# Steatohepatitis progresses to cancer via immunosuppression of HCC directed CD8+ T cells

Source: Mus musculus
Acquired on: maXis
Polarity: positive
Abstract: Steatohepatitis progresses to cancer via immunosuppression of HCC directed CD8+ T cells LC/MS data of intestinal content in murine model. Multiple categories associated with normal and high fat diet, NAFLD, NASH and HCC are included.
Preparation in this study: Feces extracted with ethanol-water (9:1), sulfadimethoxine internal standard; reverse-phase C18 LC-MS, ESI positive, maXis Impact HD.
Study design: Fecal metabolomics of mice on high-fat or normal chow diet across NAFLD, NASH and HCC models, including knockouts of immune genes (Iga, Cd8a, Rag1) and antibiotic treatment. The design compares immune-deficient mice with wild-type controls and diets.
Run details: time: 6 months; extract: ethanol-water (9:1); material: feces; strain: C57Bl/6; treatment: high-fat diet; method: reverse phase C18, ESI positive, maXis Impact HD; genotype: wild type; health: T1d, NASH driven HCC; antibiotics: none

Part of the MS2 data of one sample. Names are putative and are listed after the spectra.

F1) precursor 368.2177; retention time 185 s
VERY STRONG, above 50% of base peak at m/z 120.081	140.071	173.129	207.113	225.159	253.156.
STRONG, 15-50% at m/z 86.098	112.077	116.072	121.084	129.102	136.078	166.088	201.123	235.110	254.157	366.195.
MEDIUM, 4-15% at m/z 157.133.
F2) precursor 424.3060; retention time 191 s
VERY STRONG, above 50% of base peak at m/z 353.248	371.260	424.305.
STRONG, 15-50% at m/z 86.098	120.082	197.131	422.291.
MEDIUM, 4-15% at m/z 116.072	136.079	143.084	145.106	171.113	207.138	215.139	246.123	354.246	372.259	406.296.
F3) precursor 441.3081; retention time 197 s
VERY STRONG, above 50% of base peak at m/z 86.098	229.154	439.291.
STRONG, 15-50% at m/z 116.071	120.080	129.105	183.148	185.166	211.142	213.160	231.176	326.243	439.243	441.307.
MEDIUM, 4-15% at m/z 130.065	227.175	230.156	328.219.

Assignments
F1 (368.2177): C18H30N3O5+; most likely C18H29N3O5 as [M+H]+. No structure assigned.
Chance of each structure for C18H29N3O5 [M+H]+: CCC(C)C(NC(=O)C1CCCN1C(C)=O)C(=O)N1CCCC1C(=O)O (in silico) 0.09 | CC(=O)N1CCCC1C(=O)NC(CC(C)C)C(=O)N1CCCC1C(=O)O (in silico) 0.08 | something else 0.83
F2 (424.3060): Fragments: 371.260 C24H35O3+, 353.248 C24H33O2+. Composition C24H42NO5+; not identified further. Confidence 0.99.
F3 (441.3081): Assigned ions: 326.243 C17H32N3O3+, 229.154 C11H21N2O3+. C22H41N4O5+; most likely C22H40N4O5 as [M+H]+. No structure assigned. Confidence 0.95.
